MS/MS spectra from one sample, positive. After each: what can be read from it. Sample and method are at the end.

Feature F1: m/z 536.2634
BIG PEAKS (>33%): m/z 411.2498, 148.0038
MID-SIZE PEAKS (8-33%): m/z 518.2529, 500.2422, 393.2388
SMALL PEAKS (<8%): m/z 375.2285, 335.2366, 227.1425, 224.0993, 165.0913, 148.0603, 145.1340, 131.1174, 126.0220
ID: C26H43NO7S, [M+Na]+, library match (level 2). SMILES CC(CCC(=O)NCCS(=O)(=O)O)C1CCC2C3C(O)CC4CC(=O)CCC4(C)C3CC(O)C12C Isomers are not excluded. Retention 4.3 min.

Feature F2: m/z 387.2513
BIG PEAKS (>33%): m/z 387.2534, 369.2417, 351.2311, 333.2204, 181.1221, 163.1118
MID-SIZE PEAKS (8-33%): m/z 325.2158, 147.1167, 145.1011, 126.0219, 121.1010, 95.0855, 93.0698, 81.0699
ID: Fragments: 369.2417 C24H33O3+, 351.2311 C24H31O2+, 181.1221 C11H17O2+. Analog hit: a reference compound | CC(CCC(=O)O)C1CCC2C3C(=O)CC4CC(=O)CCC4(C)C3CCC12C | [M+H]+ | delta -2.0157 | -H2. Formula C24H34O4, [M+H]+. The scaffold is a hypothesis. Retention 4.6 min.

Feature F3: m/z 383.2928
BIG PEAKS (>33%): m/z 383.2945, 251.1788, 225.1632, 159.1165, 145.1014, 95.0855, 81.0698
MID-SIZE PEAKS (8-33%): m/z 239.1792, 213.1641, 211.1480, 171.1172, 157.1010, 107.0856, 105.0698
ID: The ion is C26H39O2+. Class: Steroids and steroid derivatives. May be an in-source fragment. Retention 4.3 min.

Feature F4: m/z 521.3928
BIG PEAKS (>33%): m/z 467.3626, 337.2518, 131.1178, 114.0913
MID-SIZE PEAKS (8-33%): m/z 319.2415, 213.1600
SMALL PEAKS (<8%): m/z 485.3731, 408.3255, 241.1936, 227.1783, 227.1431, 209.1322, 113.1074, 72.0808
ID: Assigned ions: 485.3731 C30H49N2O3+, 467.3626 C30H47N2O2+, 213.1600 C11H21N2O2+, 131.1178 C6H15N2O+, 114.0913 C6H12NO+, 72.0808 C4H10N+. Ion C30H53N2O5+, likely [M+H]+ of C30H52N2O5; structure open. Class: Steroids and steroid derivatives. Retention 4.6 min.

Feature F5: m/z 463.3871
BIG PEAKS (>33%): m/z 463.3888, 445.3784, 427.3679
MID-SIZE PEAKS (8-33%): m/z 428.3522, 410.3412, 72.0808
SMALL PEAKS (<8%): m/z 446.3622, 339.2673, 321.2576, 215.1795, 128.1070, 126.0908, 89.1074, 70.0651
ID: Ion C28H51N2O3+, likely [M+H]+ of C28H50N2O3; structure open. Class: Steroids and steroid derivatives. Retention 4.9 min.

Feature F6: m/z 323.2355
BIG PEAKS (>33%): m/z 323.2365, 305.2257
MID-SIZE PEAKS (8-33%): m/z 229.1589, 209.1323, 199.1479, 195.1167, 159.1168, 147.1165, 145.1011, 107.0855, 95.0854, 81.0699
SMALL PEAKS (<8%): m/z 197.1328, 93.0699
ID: The ion is C23H31O+. Retention 5.0 min.

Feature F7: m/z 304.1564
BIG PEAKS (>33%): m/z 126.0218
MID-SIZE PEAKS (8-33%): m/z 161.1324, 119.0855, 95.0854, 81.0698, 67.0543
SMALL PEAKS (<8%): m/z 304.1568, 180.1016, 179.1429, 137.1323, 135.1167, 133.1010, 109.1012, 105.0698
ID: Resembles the [M+H]+ spectrum of FA 11:1 amide of taurine (m/z 292.1577); the precursor differs by +C. Likely C14H25NO4S, observed as [M+H]+. Treat the relationship as a lead only. Retention 4.4 min.

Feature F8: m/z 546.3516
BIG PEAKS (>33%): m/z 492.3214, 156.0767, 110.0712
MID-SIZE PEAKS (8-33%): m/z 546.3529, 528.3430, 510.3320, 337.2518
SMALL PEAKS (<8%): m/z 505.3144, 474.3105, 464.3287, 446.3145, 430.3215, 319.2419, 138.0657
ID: Fragments: 492.3214 C30H42N3O3+, 156.0767 C6H10N3O2+, 110.0712 C5H8N3+. Ion C30H48N3O6+, likely [M+H]+ of C30H47N3O6; structure open. Class: Steroids and steroid derivatives. Retention 4.3 min.
Candidates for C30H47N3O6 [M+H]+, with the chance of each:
  His-CA, CC(CCC(=O)NC(Cc1cnc[nH]1)C(=O)O)C1CCC2C3C(O)CC4CC(O)CCC4(C)C3CC(O)C12C (14%)
  His-bMCA, CC(CCC(=O)NC(Cc1cnc[nH]1)C(=O)O)C1CCC2C3C(O)C(O)C4CC(O)CCC4(C)C3CCC12C (in silico) (8%)
  none of these (78%)

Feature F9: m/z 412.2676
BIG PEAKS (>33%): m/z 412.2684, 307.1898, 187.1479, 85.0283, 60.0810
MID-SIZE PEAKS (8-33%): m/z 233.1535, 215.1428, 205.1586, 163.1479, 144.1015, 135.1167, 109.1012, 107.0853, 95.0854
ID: acylcarnitine; CAR 15:3;O2; C22H37NO6; [M+H]+. The places of the oxygens and of any double bond are not determined. Retention 4.5 min.

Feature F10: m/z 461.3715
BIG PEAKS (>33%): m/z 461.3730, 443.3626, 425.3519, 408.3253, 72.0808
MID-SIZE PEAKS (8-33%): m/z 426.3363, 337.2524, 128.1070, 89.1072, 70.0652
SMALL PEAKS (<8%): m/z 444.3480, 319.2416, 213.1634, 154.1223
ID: The ion is C28H49N2O3+. Class: Steroids and steroid derivatives. Retention 4.4 min.

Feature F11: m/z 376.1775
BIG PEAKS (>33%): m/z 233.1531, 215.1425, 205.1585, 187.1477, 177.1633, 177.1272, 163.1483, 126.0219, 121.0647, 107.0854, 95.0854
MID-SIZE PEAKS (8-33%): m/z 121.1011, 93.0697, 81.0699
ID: Best ion formula, uncertain: C17H30NO6S+. Retention 4.4 min.

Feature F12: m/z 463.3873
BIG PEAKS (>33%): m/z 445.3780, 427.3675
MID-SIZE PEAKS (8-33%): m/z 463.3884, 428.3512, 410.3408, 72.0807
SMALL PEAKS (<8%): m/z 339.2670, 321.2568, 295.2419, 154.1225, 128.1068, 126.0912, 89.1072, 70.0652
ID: Main product ions: 445.3780 C28H49N2O2+, 428.3512 C28H46NO2+, 427.3675 C28H47N2O+, 410.3408 C28H44NO+, 89.1072 C4H13N2+, 72.0807 C4H10N+. Ion C28H51N2O3+, likely [M+H]+ of C28H50N2O3; structure open. Class: Steroids and steroid derivatives. Retention 4.4 min.

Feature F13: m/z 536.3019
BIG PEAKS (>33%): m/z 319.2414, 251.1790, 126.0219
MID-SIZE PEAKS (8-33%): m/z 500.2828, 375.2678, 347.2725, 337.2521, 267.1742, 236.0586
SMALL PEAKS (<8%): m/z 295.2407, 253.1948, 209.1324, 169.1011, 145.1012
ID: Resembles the [M+H-2H2O]+ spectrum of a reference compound (CC(CCC(O)C(C)C(=O)NCCS(=O)(=O)O)C1CCC2C3C(O)CC4CC(O)CCC4(C)C3CC(O)C12C, m/z 538.3197); the precursor differs by -H2. Ion formula C29H46NO6S+. The formula is firmer than the structure. Retention 4.9 min.

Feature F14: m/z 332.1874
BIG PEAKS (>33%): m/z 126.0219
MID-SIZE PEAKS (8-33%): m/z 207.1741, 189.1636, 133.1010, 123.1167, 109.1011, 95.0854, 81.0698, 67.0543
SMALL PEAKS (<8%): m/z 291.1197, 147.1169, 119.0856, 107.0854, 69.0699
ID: Level 3: related to FA 18:2 amide of taurine, with -C4H8 (-56.0626 Da). So [M+H]+ of C16H29NO4S. Most simply C4H8 fewer (shorter chain), position undetermined. Treat the relationship as a lead only. Retention 4.7 min.

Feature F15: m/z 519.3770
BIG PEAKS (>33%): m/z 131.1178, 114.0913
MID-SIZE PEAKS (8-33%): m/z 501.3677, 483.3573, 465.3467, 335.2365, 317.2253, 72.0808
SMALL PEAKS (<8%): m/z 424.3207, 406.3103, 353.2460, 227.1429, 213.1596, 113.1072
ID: Fragments: 131.1178 C6H15N2O+, 114.0913 C6H12NO+. The ion is C30H51N2O5+. Class: Steroids and steroid derivatives. Retention 4.7 min.

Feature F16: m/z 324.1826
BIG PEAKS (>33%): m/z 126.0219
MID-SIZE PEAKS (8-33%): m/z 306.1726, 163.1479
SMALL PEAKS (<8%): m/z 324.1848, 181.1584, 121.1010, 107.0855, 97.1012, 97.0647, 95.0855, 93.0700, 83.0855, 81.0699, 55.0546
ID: Fragment formulas: 163.1479 C12H19+, 126.0219 C2H8NO3S+. Ion C14H30NO5S+, likely [M+H]+ of C14H29NO5S; structure open. Class: Fatty Acyls. Retention 4.6 min.

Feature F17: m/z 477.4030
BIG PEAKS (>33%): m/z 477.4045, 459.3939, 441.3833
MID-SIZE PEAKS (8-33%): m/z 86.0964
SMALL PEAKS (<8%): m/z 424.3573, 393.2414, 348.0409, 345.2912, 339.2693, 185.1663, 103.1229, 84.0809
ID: Ion C29H53N2O3+, likely [M+H]+ of C29H52N2O3; structure open. Class: Steroids and steroid derivatives. Retention 4.9 min.
Candidates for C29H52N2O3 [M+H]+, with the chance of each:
  CC(CCC(=O)NCCCCCN)C1CCC2C3CC(O)C4CC(O)CCC4(C)C3CCC12C (in silico) (10%)
  CC(CCC(=O)NCCCN(C)C)C1CCC2C3CCC4CC(O)CCC4(C)C3CC(O)C12C (5%)
  none of these (85%)

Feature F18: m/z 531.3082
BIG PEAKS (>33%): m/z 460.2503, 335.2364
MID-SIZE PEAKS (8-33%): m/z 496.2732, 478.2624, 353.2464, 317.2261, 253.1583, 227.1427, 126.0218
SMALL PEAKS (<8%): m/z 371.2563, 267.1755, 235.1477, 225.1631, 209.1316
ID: Fragment formulas: 478.2624 C26H40NO5S+, 460.2503 C26H38NO4S+, 227.1427 C16H19O+, 126.0218 C2H8NO3S+. Ion C26H47N2O7S+, likely [M+NH4]+ of C26H43NO7S; structure open. Class: Steroids and steroid derivatives. Retention 4.3 min.
Candidates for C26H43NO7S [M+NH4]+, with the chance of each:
  7-oxo-taurodeoxycholate, CC(CCC(=O)NCCS(=O)(=O)O)C1CCC2C3C(=O)CC4CC(O)CCC4(C)C3CC(O)C12C (44%)
  none of these (56%)

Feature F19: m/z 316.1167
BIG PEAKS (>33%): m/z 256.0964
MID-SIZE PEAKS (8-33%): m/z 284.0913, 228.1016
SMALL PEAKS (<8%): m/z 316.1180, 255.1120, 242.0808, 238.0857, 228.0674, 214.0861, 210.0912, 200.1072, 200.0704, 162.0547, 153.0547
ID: Peaks explained: 284.0913 C16H14NO4+, 256.0964 C15H14NO3+. The ion is C17H18NO5+. Retention 4.7 min.

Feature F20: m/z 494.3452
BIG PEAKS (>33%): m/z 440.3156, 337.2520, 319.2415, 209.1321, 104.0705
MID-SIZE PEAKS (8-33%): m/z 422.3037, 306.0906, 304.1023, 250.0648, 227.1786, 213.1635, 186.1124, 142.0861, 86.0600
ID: Level 3: related to the [M+H]+ ion of Thr-CA, CC(O)C(NC(=O)CCC(C)C1CCC2C3C(O)CC4CC(O)CCC4(C)C3CC(O)C12C)C(=O)O, with -O (-15.9949 Da). That gives C28H47NO6 ([M+H]+). The scaffold is a hypothesis. Retention 4.5 min.

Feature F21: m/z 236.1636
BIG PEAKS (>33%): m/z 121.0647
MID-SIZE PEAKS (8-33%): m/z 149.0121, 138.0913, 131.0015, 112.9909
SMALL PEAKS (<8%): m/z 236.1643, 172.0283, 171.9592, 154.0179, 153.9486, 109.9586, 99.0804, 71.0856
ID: Ion C14H22NO2+, likely [M+H]+ of C14H21NO2; structure open. Class: Phenols. Retention 4.8 min.
Candidates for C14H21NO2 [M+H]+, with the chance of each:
  N-hexanoyltyramine, CCCCCC(=O)NCCc1ccc(O)cc1 (30%)
  none of these (70%)

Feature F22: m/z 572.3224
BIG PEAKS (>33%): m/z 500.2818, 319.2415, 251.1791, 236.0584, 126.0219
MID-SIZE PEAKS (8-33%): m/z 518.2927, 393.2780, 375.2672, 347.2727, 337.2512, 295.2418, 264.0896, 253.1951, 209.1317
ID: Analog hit: a known compound | CC(CCC(O)C(C)C(=O)NCCS(=O)(=O)O)C1CCC2C3C(O)CC4CC(O)CCC4(C)C3CC(O)C12C | [M+H]+ | delta -2.0157 | -H2. That gives C29H49NO8S ([M+H]+). The link is tentative. Retention 4.9 min.

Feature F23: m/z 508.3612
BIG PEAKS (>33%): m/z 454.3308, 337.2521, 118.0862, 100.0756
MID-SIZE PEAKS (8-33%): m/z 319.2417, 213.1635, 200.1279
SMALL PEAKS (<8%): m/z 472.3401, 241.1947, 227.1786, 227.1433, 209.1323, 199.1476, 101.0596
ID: Peaks explained: 454.3308 C29H44NO3+, 100.0756 C5H10NO+. Ion C29H50NO6+, likely [M+H]+ of C29H49NO6; structure open. Class: Steroids and steroid derivatives. Retention 4.5 min.

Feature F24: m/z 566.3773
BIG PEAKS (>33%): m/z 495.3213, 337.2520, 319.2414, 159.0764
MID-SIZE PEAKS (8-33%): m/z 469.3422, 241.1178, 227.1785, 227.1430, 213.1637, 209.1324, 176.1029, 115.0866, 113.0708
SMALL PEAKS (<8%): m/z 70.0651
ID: Fragments: 495.3213 C30H43N2O4+, 469.3422 C29H45N2O3+, 241.1178 C11H17N2O4+, 209.1324 C16H17+, 159.0764 C6H11N2O3+, 115.0866 C5H11N2O+. Neutral formula C30H51N3O7 ([M+H]+); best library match Citrulline-CA, SMILES CC(CCC(=O)NC(CCCNC(N)=O)C(=O)O)C1CCC2C3C(O)CC4CC(O)CCC4(C)C3CC(O)C12C. Retention 4.7 min.

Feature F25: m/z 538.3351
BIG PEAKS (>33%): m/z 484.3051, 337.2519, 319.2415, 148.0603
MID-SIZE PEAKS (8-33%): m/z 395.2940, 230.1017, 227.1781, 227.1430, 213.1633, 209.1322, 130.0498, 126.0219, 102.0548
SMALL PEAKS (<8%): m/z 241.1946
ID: Level 2: Glu-CA | C29H47NO8 | [M+H]+ | CC(CCC(=O)NC(CCC(=O)O)C(=O)O)C1CCC2C3C(O)CC4CC(O)CCC4(C)C3CC(O)C12C Isomers are not excluded. Retention 4.9 min.

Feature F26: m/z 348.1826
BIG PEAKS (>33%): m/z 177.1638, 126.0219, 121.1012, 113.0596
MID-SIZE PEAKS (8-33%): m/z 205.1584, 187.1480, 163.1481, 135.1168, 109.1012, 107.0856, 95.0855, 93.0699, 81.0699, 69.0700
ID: Best ion formula, uncertain: C16H30NO5S+. This ion alone may not settle the call. Retention 4.3 min.

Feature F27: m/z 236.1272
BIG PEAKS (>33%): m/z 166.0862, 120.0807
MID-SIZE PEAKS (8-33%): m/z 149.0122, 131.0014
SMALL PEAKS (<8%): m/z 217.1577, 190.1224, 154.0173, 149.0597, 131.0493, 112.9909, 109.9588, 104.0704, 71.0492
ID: Phe-C4:0, C13H17NO3, [M+H]+, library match (level 2). SMILES CCCC(=O)NC(Cc1ccccc1)C(=O)O No standard was run, so an isomer is possible. Retention 4.4 min.

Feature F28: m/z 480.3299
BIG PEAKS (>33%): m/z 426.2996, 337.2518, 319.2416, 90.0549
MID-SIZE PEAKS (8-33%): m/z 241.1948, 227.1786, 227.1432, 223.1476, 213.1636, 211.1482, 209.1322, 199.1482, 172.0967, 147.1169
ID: Fragments: 337.2518 C24H33O+, 319.2416 C24H31+, 90.0549 C3H8NO2+. [M+H]+ of Ala-CA (C27H45NO6); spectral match. CC(NC(=O)CCC(C)C1CCC2C3C(O)CC4CC(O)CCC4(C)C3CC(O)C12C)C(=O)O. Retention 4.5 min.

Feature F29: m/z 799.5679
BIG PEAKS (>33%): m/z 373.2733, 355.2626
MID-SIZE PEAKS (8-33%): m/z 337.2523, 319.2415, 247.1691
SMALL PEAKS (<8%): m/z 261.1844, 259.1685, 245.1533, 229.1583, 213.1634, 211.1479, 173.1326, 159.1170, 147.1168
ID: The ion is C48H79O9+. This ion alone may not settle the call. Retention 4.5 min.

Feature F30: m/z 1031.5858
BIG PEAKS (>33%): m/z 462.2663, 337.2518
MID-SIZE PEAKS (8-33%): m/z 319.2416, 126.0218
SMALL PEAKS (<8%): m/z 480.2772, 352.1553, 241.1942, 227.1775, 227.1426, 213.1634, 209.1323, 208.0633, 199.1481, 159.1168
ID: Fragment formulas: 462.2663 C26H40NO4S+, 227.1426 C16H19O+, 208.0633 C7H14NO4S+, 126.0218 C2H8NO3S+. The ion is C52H91N2O14S2+. Class: Steroids and steroid derivatives. Retention 4.6 min.
Candidates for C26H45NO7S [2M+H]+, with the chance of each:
  Taurocholic acid, CC(CCC(=O)NCCS(=O)(=O)O)C1CCC2C3C(O)CC4CC(O)CCC4(C)C3CC(O)C12C (30%)
  none of these (70%)

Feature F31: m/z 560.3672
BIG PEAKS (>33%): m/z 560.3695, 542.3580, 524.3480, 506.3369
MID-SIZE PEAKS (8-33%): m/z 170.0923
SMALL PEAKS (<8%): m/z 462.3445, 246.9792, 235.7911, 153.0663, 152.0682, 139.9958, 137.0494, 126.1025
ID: Main product ions: 542.3580 C31H48N3O5+, 524.3480 C31H46N3O4+, 506.3369 C31H44N3O3+, 170.0923 C7H12N3O2+. Ion C31H50N3O6+, likely [M+H]+ of C31H49N3O6; structure open. Class: Steroids and steroid derivatives. Retention 4.3 min.
Candidates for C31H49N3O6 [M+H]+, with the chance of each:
  CC(CCC(=O)NC(Cc1cncn1C)C(=O)O)C1CCC2C3C(O)CC4CC(O)CCC4(C)C3CC(O)C12C (in silico) (22%)
  none of these (78%)

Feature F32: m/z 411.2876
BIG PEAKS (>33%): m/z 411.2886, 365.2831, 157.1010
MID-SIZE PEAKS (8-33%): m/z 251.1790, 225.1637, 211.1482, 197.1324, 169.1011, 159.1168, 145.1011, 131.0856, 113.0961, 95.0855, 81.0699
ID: Fragment formulas: 365.2831 C26H37O+, 157.1010 C12H13+, 81.0699 C6H9+. The ion is C27H39O3+. Class: Steroids and steroid derivatives. Retention 4.8 min.

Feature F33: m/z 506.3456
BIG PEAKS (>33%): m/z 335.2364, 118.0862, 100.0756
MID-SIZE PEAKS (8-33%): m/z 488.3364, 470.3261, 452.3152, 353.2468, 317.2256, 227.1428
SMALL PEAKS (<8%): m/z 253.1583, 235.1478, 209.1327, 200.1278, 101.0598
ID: Ion C29H48NO6+, likely [M+H]+ of C29H47NO6; structure open. Class: Steroids and steroid derivatives. Retention 4.9 min.

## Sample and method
Organism: Panthera leo
Mass spectrometer: Q Exactive
Method: LC-MS/MS, Q Exactive, DDA
Material: feces
Extract: 50% methanol
Dataset: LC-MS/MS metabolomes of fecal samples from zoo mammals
